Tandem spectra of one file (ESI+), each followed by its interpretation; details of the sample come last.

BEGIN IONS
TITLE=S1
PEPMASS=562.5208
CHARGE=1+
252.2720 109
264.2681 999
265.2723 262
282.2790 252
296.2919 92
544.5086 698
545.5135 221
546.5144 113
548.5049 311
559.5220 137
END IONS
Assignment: Fragments are those of a ceramide. Mass fits Cer 18:1;O2/18:2, C36H67NO3, as [M+H]+. Observed at 13.4 min.
Peak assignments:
  264.2681: C18H34N+
  282.2790: C18H36NO+
  544.5086: C36H66NO2+ (loss of H2O)
  548.5049: C35H66NO3+ (loss of CH2)

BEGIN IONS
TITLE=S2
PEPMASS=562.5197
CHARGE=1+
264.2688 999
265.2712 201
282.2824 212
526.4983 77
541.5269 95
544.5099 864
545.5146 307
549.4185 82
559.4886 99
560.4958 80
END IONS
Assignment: Ion C36H68NO3+, likely [M+H]+ of C36H67NO3; structure open. (p = 0.93). Observed at 13.3 min.
Peak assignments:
  264.2688: C18H34N+
  526.4983: C36H64NO+ (loss of 2 H2O)
  544.5099: C36H66NO2+ (loss of H2O)

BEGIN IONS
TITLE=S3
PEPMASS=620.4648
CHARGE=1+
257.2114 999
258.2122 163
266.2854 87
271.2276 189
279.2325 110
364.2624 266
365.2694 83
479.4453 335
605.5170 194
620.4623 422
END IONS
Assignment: Ion C33H67NO7P+, likely [M+H]+ of C33H66NO7P; structure open. (p = 0.96). Observed at 12.3 min.
Peak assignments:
  257.2114: C15H29O3+
  271.2276: C19H29N+•
  279.2325: C18H31O2+
  479.4453: C31H59O3+
  620.4623: C33H67NO7P+ precursor

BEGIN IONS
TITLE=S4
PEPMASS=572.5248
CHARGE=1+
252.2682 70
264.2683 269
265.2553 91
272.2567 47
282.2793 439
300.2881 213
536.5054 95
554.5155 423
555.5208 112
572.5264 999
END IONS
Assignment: Ion C34H70NO5+, likely [M+H]+ of C34H69NO5; structure open. (p = 0.98). Observed at 12.9 min.
Peak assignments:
  252.2682: C17H34N+
  264.2683: C18H34N+
  272.2567: C16H34NO2+
  282.2793: C18H36NO+
  300.2881: C18H38NO2+
  554.5155: C34H68NO4+ (loss of H2O)
  572.5264: C34H70NO5+ precursor

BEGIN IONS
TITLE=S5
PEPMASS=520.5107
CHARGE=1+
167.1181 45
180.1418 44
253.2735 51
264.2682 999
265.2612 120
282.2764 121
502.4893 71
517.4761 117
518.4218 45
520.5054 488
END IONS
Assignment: Ion formula probably C34H66NO2+. Class: Sphingolipids. (p = 0.87). Observed at 13.9 min.
Peak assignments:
  264.2682: C18H34N+
  520.5054: C34H66NO2+ precursor

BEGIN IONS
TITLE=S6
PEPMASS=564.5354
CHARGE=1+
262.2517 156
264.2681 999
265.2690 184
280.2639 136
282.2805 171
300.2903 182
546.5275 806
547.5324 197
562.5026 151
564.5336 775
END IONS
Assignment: Cer 18:1;O2/18:1, C36H69NO3, [M+H]+; ceramide by its class-specific fragments. Double-bond positions are not determined. Observed at 14.0 min.
Peak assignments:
  262.2517: C18H32N+
  264.2681: C18H34N+
  280.2639: C18H34NO+
  300.2903: C18H38NO2+
  564.5336: C36H70NO3+ precursor

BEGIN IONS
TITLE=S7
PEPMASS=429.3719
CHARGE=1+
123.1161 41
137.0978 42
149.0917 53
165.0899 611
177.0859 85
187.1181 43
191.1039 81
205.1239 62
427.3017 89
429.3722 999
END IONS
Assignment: Composition C29H49O2+; not identified further. (p = 0.99). Observed at 13.6 min.
Peak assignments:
  123.1161: C9H15+
  165.0899: C10H13O2+

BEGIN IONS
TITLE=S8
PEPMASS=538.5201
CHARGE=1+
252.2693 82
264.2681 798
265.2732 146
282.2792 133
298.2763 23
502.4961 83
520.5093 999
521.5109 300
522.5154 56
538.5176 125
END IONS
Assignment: ceramide; Cer 18:1;O2/16:0; C34H67NO3; [M+H]+. Double-bond positions are not determined. Observed at 13.9 min.
Peak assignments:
  264.2681: C18H34N+
  282.2792: C18H36NO+
  502.4961: C34H64NO+ (loss of 2 H2O)
  520.5093: C34H66NO2+ (loss of H2O)
  538.5176: C34H68NO3+ precursor

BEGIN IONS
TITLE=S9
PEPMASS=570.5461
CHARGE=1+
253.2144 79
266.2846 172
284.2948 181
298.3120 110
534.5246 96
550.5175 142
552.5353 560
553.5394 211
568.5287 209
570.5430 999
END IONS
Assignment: Ion C35H72NO4+, likely [M+H]+ of C35H71NO4; structure open. Class: Sphingolipids. (p = 0.96). Observed at 13.5 min.
Peak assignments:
  253.2144: C16H29O2+
  266.2846: C18H36N+
  284.2948: C18H38NO+
  534.5246: C35H68NO2+ (loss of 2 H2O)
  552.5353: C35H70NO3+ (loss of H2O)
  570.5430: C35H72NO4+ precursor

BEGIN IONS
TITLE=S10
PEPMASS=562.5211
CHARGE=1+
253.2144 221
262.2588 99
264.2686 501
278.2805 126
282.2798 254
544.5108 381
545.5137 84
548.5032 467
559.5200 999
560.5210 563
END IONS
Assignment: Cer 18:1;O2/18:2, C36H67NO3, [M+H]+; ceramide by its class-specific fragments. Observed at 13.4 min.
Peak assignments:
  253.2144: C16H29O2+
  264.2686: C18H34N+
  548.5032: C35H66NO3+ (loss of CH2)

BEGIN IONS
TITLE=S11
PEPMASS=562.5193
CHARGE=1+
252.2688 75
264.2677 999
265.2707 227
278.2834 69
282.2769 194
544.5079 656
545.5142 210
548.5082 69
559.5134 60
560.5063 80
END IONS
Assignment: Cer 18:1;O2/18:2, C36H67NO3, [M+H]+; ceramide by its class-specific fragments. Double-bond positions are not determined. Observed at 13.4 min.
Peak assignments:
  252.2688: C17H34N+
  264.2677: C18H34N+
  278.2834: C19H36N+
  282.2769: C18H36NO+
  544.5079: C36H66NO2+ (loss of H2O)

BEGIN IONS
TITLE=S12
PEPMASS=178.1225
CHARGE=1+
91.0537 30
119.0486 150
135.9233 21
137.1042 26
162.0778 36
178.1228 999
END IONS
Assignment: Composition C11H16NO+; not identified further. (p = 1.00). Observed at 14.6 min.
Peak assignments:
  91.0537: C7H7+ (loss of C4H9NO)
  119.0486: C8H7O+ (loss of C3H9N)
  178.1228: C11H16NO+ precursor

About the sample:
Species: Mus musculus
Instrument: maXis
Preparation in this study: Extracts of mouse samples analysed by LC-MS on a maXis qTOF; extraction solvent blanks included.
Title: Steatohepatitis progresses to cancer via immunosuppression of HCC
